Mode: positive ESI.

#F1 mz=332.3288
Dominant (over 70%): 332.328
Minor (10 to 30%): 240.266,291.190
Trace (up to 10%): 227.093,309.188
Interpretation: Ion formula C23H42N+; adduct and structure open. Likely class: Benzene and substituted derivatives. Retention time: 9.3 min.
Fragment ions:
  240.266 = C16H34N+
  332.328 = C23H42N+ (precursor)

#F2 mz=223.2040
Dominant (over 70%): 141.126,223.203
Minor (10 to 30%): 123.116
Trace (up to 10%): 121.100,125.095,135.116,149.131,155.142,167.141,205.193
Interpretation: Ion formula C15H27O+; adduct and structure open. Retention time: 9.3 min.
Fragment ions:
  121.100 = C9H13+
  123.116 = C9H15+
  135.116 = C10H15+
  141.126 = C9H17O+
  155.142 = C10H19O+
  205.193 = C15H25+
  223.203 = C15H27O+ (precursor)

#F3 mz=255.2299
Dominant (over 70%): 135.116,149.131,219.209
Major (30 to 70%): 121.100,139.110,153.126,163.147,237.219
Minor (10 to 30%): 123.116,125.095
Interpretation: Ion formula C16H31O2+; adduct and structure open. Retention time: 9.3 min.
Fragment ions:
  121.100 = C9H13+
  123.116 = C9H15+
  125.095 = C8H13O+
  135.116 = C10H15+
  139.110 = C9H15O+
  153.126 = C10H17O+
  219.209 = C16H27+
  237.219 = C16H29O+

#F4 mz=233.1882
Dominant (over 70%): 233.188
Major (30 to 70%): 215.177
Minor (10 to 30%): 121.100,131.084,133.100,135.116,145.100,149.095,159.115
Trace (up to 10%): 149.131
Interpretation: Ion formula C16H25O+; adduct and structure open. Retention time: 9.3 min.
Fragment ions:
  121.100 = C9H13+
  131.084 = C10H11+
  133.100 = C10H13+
  135.116 = C10H15+
  145.100 = C11H13+
  149.095 = C10H13O+
  149.131 = C11H17+
  159.115 = C12H15+
  215.177 = C16H23+
  233.188 = C16H25O+ (precursor)

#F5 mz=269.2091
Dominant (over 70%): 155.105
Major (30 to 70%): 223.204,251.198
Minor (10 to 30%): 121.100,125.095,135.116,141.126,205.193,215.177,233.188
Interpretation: Ion formula C16H29O3+; adduct and structure open. Retention time: 9.4 min.
Fragment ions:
  121.100 = C9H13+
  125.095 = C8H13O+
  135.116 = C10H15+
  141.126 = C9H17O+
  155.105 = C9H15O2+
  205.193 = C15H25+
  215.177 = C16H23+
  223.204 = C15H27O+
  233.188 = C16H25O+
  251.198 = C16H27O2+

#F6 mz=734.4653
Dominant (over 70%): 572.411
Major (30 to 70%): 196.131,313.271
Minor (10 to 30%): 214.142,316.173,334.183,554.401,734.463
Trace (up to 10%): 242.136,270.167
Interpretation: Ion C37H68NO13+, likely [M+H]+ of C37H67NO13; structure open. Retention time: 9.4 min.
Fragment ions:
  196.131 = C11H18NO2+
  214.142 = C11H20NO3+
  242.136 = C12H20NO4+
  270.167 = C14H24NO4+
  313.271 = C19H37O3+
  316.173 = C15H26NO6+
  334.183 = C15H28NO7+
  554.401 = C31H56NO7+
  572.411 = C31H58NO8+
  734.463 = C37H68NO13+ (precursor)

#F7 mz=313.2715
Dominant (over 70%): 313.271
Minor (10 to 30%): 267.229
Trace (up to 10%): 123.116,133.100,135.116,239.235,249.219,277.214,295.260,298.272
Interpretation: Tentative composition C19H37O3+. May be an in-source fragment of F6. Retention time: 9.4 min.
Fragment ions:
  123.116 = C9H15+
  133.100 = C10H13+
  135.116 = C10H15+
  239.235 = C16H31O+
  249.219 = C17H29O+
  267.229 = C17H31O2+
  295.260 = C19H35O2+
  313.271 = C19H37O3+ (precursor)

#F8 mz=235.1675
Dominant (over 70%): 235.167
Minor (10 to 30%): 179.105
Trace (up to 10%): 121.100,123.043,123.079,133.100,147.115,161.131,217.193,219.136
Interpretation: Ion formula C15H23O2+; adduct and structure open. Retention time: 9.4 min.
Fragment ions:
  123.043 = C7H7O2+
  123.079 = C8H11O+
  179.105 = C11H15O2+
  235.167 = C15H23O2+ (precursor)

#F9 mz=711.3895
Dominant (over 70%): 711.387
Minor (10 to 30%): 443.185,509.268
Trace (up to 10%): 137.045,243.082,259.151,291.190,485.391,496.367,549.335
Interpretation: Ion C35H60NaO13+, likely [M+Na]+ of C35H60O13; structure open. Retention time: 9.5 min.
Fragment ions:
  243.082 = C9H16NaO6+
  259.151 = C13H23O5+
  291.190 = C16H28NaO3+
  443.185 = C19H32NaO10+
  485.391 = C30H54NaO3+
  509.268 = C25H42NaO9+
  549.335 = C29H50NaO8+
  711.387 = C35H60NaO13+ (precursor)

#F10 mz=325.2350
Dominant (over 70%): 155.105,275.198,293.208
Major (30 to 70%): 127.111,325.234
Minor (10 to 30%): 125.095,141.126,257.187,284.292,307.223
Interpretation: Ion formula C19H33O4+; adduct and structure open. Retention time: 9.5 min.
Fragment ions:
  125.095 = C8H13O+
  127.111 = C8H15O+
  141.126 = C9H17O+
  155.105 = C9H15O2+
  257.187 = C18H25O+
  275.198 = C18H27O2+
  293.208 = C18H29O3+
  307.223 = C19H31O3+
  325.234 = C19H33O4+ (precursor)

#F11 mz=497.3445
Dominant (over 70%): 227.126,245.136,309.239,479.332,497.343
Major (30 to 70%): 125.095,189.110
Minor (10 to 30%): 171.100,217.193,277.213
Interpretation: Level 4: C28H48O7 | [M+H]+. Retention time: 9.5 min.
Fragment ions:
  125.095 = C8H13O+
  171.100 = C9H15O3+
  189.110 = C9H17O4+
  217.193 = C16H25+
  227.126 = C12H19O4+
  245.136 = C12H21O5+
  277.213 = C18H29O2+
  309.239 = C19H33O3+
  479.332 = C28H47O6+
  497.343 = C28H49O7+ (precursor)

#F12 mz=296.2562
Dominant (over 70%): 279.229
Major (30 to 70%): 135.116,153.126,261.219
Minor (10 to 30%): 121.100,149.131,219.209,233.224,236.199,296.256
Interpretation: Ion formula C18H34NO2+; adduct and structure open. Retention time: 9.5 min.
Fragment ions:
  121.100 = C9H13+
  135.116 = C10H15+
  149.131 = C11H17+
  153.126 = C10H17O+
  219.209 = C16H27+
  233.224 = C17H29+
  236.199 = C15H26NO+
  261.219 = C18H29O+
  279.229 = C18H31O2+
  296.256 = C18H34NO2+ (precursor)

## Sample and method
Acquired on: Orbitrap Fusion
Preparation in this study: Positive mode LC-MS/MS on an Orbitrap Fusion; MS2 acquisition.
Method: positive mode, MS2, Orbitrap Fusion
Study: DOM Interlab-LCMS 2021 - lab20
Keywords: Marine DOM, algal extracts, interlab study
Repository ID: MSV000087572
